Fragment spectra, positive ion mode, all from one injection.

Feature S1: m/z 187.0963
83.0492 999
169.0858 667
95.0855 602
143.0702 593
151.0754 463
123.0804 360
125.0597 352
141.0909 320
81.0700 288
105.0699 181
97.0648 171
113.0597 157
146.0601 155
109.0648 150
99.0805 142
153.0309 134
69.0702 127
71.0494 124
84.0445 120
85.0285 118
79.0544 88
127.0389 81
Ion formula C9H15O4+; adduct and structure open. Confidence 0.99. Retention 0.9 min.
Peak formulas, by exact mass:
169.0858: C9H13O3+ loss of H2O
151.0754: C9H11O2+ loss of 2 H2O
143.0702: C7H11O3+ loss of C2H4O
141.0909: C8H13O2+ loss of CH2O2
127.0389: C6H7O3+ loss of C3H8O
125.0597: C7H9O2+ loss of C2H6O2
123.0804: C8H11O+ loss of CH2O2 + H2O
113.0597: C6H9O2+ loss of C3H6O2
109.0648: C7H9O+ loss of C2H6O3
105.0699: C8H9+ loss of CH6O4
99.0805: C6H11O+ loss of C3H4O3
97.0648: C6H9O+ loss of C3H6O3
95.0855: C7H11+ loss of C2H4O4
85.0285: C4H5O2+
83.0492: C5H7O+
81.0700: C6H9+
79.0544: C6H7+
71.0494: C4H7O+
69.0702: C5H9+

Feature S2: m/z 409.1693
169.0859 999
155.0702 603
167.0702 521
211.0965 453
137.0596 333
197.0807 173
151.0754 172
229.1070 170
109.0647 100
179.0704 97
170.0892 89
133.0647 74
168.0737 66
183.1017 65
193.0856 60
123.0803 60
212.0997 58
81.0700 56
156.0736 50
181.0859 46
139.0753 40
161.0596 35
Likely formula C17H28O11 ([M+H]+, ion C17H29O11+). Confidence 0.96. Retention 0.8 min.
Peak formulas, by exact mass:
229.1070: C11H17O5+
211.0965: C11H15O4+
197.0807: C10H13O4+
193.0856: C11H13O3+
183.1017: C10H15O3+
181.0859: C10H13O3+
179.0704: C10H11O3+
169.0859: C9H13O3+
167.0702: C9H11O3+
155.0702: C8H11O3+
151.0754: C9H11O2+
139.0753: C8H11O2+
133.0647: C9H9O+
123.0803: C8H11O+
109.0647: C7H9O+
81.0700: C6H9+

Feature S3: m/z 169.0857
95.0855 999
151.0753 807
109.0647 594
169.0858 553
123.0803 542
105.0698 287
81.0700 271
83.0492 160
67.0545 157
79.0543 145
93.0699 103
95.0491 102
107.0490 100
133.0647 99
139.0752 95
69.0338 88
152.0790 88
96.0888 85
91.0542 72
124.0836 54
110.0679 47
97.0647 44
Ion formula C9H13O3+; adduct and structure open. Confidence 1.00. Co-elutes with S1, which gives this ion as a fragment: possibly formed in the source. Retention 0.8 min.
Peak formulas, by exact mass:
169.0858: C9H13O3+ precursor
151.0753: C9H11O2+ loss of H2O
139.0752: C8H11O2+ loss of CH2O
133.0647: C9H9O+ loss of 2 H2O
123.0803: C8H11O+ loss of CH2O2
109.0647: C7H9O+ loss of C2H4O2
107.0490: C7H7O+ loss of C2H6O2
105.0698: C8H9+ loss of CH2O2 + H2O
97.0647: C6H9O+ loss of C3H4O2
95.0855: C7H11+ loss of C2H2O3
95.0491: C6H7O+ loss of C3H6O2
93.0699: C7H9+ loss of C2H4O3
91.0542: C7H7+ loss of C2H6O3
83.0492: C5H7O+ loss of C4H6O2
81.0700: C6H9+ loss of C3H4O3
79.0543: C6H7+ loss of C3H6O3
69.0338: C4H5O+
67.0545: C5H7+

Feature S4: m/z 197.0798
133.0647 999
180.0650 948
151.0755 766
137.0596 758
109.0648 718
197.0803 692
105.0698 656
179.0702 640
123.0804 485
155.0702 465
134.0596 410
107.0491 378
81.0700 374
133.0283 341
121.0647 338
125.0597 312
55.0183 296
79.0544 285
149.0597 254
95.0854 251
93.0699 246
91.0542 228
Ion formula C10H13O4+; adduct and structure open. Confidence 0.99. Possibly an in-source product of S2. Retention 0.9 min.
Peak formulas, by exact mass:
197.0803: C10H13O4+ precursor
179.0702: C10H11O3+ loss of H2O
155.0702: C8H11O3+ loss of C2H2O
151.0755: C9H11O2+ loss of CH2O2
149.0597: C9H9O2+ loss of CH4O2
133.0647: C9H9O+ loss of CH2O2 + H2O
133.0283: C8H5O2+ loss of C2H8O2
125.0597: C7H9O2+ loss of C3H4O2
123.0804: C8H11O+ loss of C2H2O3
109.0648: C7H9O+ loss of C3H4O3
107.0491: C7H7O+ loss of C3H6O3
105.0698: C8H9+ loss of C2H4O4
95.0854: C7H11+
93.0699: C7H9+
91.0542: C7H7+
81.0700: C6H9+
79.0544: C6H7+
55.0183: C3H3O+

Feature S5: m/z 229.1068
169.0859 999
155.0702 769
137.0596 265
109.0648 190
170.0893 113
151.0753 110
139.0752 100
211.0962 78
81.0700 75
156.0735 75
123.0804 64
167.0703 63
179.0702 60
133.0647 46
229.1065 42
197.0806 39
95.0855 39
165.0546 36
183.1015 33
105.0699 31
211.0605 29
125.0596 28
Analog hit: 1-(2-hydroxy-4,6-dimethoxyphenyl)-2-methoxyethan-1-one | COCC(=O)c1c(O)cc(OC)cc1OC | [M+H]+ | delta +2.0157 | +H2. (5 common, 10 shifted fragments) Formula C11H16O5, [M+H]+. Treat the relationship as a lead only. Co-elutes with S2, which gives this ion as a fragment: possibly formed in the source. Retention 0.8 min.
Peak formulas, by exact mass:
229.1065: C11H17O5+ precursor
211.0962: C11H15O4+ loss of H2O
197.0806: C10H13O4+ loss of CH4O
183.1015: C10H15O3+ loss of CH2O2
169.0859: C9H13O3+ loss of C2H4O2
167.0703: C9H11O3+ loss of C2H6O2
165.0546: C9H9O3+ loss of C2H8O2
155.0702: C8H11O3+ loss of C3H6O2
151.0753: C9H11O2+ loss of C2H6O3
139.0752: C8H11O2+ loss of C3H6O3
125.0596: C7H9O2+
123.0804: C8H11O+
109.0648: C7H9O+
81.0700: C6H9+

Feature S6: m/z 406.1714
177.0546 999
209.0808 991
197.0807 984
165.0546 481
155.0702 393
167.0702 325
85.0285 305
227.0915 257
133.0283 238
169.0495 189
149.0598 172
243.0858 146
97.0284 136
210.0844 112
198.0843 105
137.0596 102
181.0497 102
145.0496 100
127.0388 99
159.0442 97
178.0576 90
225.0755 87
Likely formula C17H24O10 ([M+NH4]+, ion C17H28NO10+). Confidence 0.97. Retention 0.8 min.
Peak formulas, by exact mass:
243.0858: C11H15O6+
227.0915: C11H15O5+
225.0755: C11H13O5+
209.0808: C11H13O4+
197.0807: C10H13O4+
181.0497: C9H9O4+
177.0546: C10H9O3+
169.0495: C8H9O4+
167.0702: C9H11O3+
165.0546: C9H9O3+
159.0442: C10H7O2+
155.0702: C8H11O3+
149.0598: C9H9O2+
145.0496: C6H9O4+
133.0283: C8H5O2+
127.0388: C6H7O3+
97.0284: C5H5O2+
85.0285: C4H5O2+
Possible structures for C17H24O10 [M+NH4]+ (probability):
COc1cc(C2OC3C(OC2CO)OC(CO)C(O)C3O)cc(OC)c1O, p=0.06
COc1ccc(C2OC3C(OC2CO)OC(CO)C(O)C3O)c(OC)c1O, p=0.06
none of these, p=0.88

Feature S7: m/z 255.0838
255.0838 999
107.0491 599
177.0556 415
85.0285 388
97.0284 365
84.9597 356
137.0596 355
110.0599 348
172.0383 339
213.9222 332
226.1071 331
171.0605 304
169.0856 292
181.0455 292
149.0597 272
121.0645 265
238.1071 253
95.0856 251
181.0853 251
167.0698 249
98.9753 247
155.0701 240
Ion formula C10H16NaO6+; adduct and structure open. This ion alone may not settle the call. Confidence 0.96. Retention 0.9 min.
Peak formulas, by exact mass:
255.0838: C10H16NaO6+ precursor
181.0853: C10H13O3+ loss of H3NaO3
177.0556: C10H9O3+ loss of H7NaO3
169.0856: C9H13O3+ loss of CH3NaO3
167.0698: C9H11O3+ loss of CH5NaO3
155.0701: C8H11O3+
149.0597: C9H9O2+
107.0491: C7H7O+
97.0284: C5H5O2+
95.0856: C7H11+
85.0285: C4H5O2+

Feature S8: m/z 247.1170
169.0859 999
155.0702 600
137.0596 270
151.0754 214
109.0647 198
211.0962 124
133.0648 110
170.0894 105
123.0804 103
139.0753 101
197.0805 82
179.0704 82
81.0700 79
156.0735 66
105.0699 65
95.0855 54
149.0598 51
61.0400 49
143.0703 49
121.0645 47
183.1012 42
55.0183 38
Likely formula C11H18O6 ([M+H]+, ion C11H19O6+). Confidence 0.96. Retention 0.8 min.
Peak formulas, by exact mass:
211.0962: C11H15O4+ loss of 2 H2O
197.0805: C10H13O4+ loss of CH6O2
183.1012: C10H15O3+ loss of CH2O2 + H2O
179.0704: C10H11O3+ loss of CH8O3
169.0859: C9H13O3+ loss of C2H6O3
155.0702: C8H11O3+ loss of C3H8O3
151.0754: C9H11O2+ loss of C2H8O4
149.0598: C9H9O2+ loss of C2H10O4
143.0703: C7H11O3+
139.0753: C8H11O2+
133.0648: C9H9O+
123.0804: C8H11O+
109.0647: C7H9O+
105.0699: C8H9+
95.0855: C7H11+
81.0700: C6H9+

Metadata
Organism or sample type: Mus musculus
Mass spectrometer: Q Exactive
Study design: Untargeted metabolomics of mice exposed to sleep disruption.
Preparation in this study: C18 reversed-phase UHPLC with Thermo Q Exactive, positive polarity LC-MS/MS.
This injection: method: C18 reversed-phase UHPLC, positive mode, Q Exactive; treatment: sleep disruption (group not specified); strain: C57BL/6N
Project: ONR MouseStudy
Tags: Sleep disruption
